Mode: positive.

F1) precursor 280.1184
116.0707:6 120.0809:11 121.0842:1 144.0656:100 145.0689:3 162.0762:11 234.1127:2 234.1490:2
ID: The ion is C14H18NO5+. Class: Carboxylic acids and derivatives. RT 176 s.
Peaks:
162.0762 C6H12NO4+
144.0656 C6H10NO3+
116.0707 C5H10NO2+

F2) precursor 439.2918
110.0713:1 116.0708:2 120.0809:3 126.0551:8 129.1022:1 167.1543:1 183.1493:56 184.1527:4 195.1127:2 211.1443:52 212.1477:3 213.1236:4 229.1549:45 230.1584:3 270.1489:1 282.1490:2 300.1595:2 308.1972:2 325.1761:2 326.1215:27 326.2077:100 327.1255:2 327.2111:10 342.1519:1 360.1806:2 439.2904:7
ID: Likely formula C22H38N4O5 ([M+H]+, ion C22H39N4O5+). Class: Polypeptides. RT 177 s.
Chance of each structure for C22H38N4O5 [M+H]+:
9% CC(C)CC(N)C(=O)N1CCCC1C(=O)N1CCCC1C(=O)NC(CC(C)C)C(=O)O
7% CCC(C)C(N)C(=O)N1CCCC1C(=O)N1CCCC1C(=O)NC(CC(C)C)C(=O)O (in silico)
4% CCC(C)C(NC(=O)C1CCCN1C(=O)C1CCCN1C(=O)C(N)CC(C)C)C(=O)O (in silico)
4% CCC(C)C(N)C(=O)N1CCCC1C(=O)N1CCCC1C(=O)NC(C(=O)O)C(C)CC (in silico)
76% not listed
Peaks:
439.2904 C22H39N4O5+ (precursor)
326.2077 C16H28N3O4+
229.1549 C11H21N2O3+
213.1236 C10H17N2O3+
211.1443 C11H19N2O2+
183.1493 C10H19N2O+
126.0551 C6H8NO2+

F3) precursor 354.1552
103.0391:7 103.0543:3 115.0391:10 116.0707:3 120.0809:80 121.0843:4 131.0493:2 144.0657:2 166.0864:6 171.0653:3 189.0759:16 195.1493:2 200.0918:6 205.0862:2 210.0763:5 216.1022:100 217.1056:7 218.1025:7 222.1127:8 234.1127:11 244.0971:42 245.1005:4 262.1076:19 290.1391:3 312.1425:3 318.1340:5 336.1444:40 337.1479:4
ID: Likely formula C17H23NO7 ([M+H]+, ion C17H24NO7+). RT 179 s.
Peaks:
336.1444 C17H22NO6+ loss of H2O
318.1340 C17H20NO5+ loss of 2 H2O
262.1076 C14H16NO4+ loss of C3H8O3
244.0971 C14H14NO3+
234.1127 C13H16NO3+
222.1127 C12H16NO3+
218.1025 C9H16NO5+
216.1022 C13H14NO2+
210.0763 C10H12NO4+
200.0918 C9H14NO4+
189.0759 C8H13O5+
166.0864 C9H12NO2+
115.0391 C5H7O3+
103.0391 C4H7O3+

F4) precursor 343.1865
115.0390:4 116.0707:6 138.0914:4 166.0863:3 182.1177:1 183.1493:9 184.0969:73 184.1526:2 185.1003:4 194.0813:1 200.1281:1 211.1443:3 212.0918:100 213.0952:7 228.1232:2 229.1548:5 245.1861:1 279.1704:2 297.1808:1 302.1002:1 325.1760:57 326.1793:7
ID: The ion is C16H27N2O6+. RT 181 s.
Peaks:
325.1760 C16H25N2O5+ loss of H2O
229.1548 C11H21N2O3+
212.0918 C10H14NO4+
184.0969 C9H14NO3+
183.1493 C10H19N2O+
116.0707 C5H10NO2+
115.0390 C5H7O3+

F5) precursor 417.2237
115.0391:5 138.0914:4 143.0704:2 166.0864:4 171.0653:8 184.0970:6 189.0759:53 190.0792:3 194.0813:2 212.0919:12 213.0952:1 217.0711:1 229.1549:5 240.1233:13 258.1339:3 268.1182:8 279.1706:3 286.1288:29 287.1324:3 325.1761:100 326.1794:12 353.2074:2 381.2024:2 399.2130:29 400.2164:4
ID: Likely formula C19H32N2O8 ([M+H]+, ion C19H33N2O8+). Class: Carboxylic acids and derivatives. RT 182 s.
Peaks:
399.2130 C19H31N2O7+ loss of H2O
325.1761 C16H25N2O5+ loss of C3H8O3
286.1288 C13H20NO6+
268.1182 C13H18NO5+
240.1233 C12H18NO4+
229.1549 C11H21N2O3+
212.0919 C10H14NO4+
189.0759 C8H13O5+
184.0970 C9H14NO3+
171.0653 C8H11O4+
166.0864 C9H12NO2+
138.0914 C8H12NO+
115.0391 C5H7O3+

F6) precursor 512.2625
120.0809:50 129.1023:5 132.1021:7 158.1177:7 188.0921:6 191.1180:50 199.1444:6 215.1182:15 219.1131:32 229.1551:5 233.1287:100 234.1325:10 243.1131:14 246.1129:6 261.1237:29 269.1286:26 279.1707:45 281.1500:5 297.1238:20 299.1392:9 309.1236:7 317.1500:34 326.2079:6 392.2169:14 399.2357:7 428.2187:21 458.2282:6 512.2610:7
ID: Likely formula C24H37N3O9 ([M+H]+, ion C24H38N3O9+). RT 184 s.
Peaks:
512.2610 C24H38N3O9+ (precursor)
458.2282 C24H32N3O6+ loss of 3 H2O
428.2187 C23H30N3O5+ loss of CH8O4
392.2169 C20H30N3O5+
326.2079 C16H28N3O4+
317.1500 C17H21N2O4+
281.1500 C14H21N2O4+
279.1707 C15H23N2O3+
269.1286 C16H17N2O2+
261.1237 C14H17N2O3+
246.1129 C14H16NO3+
243.1131 C14H15N2O2+
233.1287 C13H17N2O2+
229.1551 C11H21N2O3+
219.1131 C12H15N2O2+
215.1182 C13H15N2O+
199.1444 C10H19N2O2+
191.1180 C11H15N2O+
188.0921 C8H14NO4+
158.1177 C8H16NO2+
132.1021 C6H14NO2+

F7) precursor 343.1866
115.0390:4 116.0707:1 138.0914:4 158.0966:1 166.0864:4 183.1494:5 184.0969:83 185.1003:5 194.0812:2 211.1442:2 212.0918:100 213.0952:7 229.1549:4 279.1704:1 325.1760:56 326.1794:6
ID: The ion is C16H27N2O6+. RT 186 s.
Peaks:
325.1760 C16H25N2O5+ loss of H2O
212.0918 C10H14NO4+
184.0969 C9H14NO3+
183.1494 C10H19N2O+
115.0390 C5H7O3+

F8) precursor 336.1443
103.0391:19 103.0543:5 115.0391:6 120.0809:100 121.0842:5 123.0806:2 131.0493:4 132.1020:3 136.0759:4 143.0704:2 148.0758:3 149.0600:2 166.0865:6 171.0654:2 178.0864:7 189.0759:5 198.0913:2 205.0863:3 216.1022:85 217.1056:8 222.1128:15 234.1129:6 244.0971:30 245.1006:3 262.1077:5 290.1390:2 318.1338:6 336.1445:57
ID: The ion is C17H22NO6+. RT 187 s.
Peaks:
336.1445 C17H22NO6+ (precursor)
318.1338 C17H20NO5+ loss of H2O
262.1077 C14H16NO4+ loss of C3H6O2
244.0971 C14H14NO3+ loss of C3H8O3
234.1129 C13H16NO3+
222.1128 C12H16NO3+
216.1022 C13H14NO2+
189.0759 C8H13O5+
178.0864 C10H12NO2+
166.0865 C9H12NO2+
136.0759 C8H10NO+
131.0493 C9H7O+
115.0391 C5H7O3+
103.0543 C8H7+
103.0391 C4H7O3+

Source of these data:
Organism: Rhizobacter sp. OV335
Mass spectrometer: Q Exactive
Preparation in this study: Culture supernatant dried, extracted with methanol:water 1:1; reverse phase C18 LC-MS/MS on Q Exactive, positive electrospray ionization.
Extract: methanol-water (1:1)
Strain: Rhizobacter sp. OV335
Method: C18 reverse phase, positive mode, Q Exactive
Medium: R2A
Material: culture supernatant
Data set: Populus trees 153 microbial isolates
Keywords: Populus tree, Plant-microbiome
Repository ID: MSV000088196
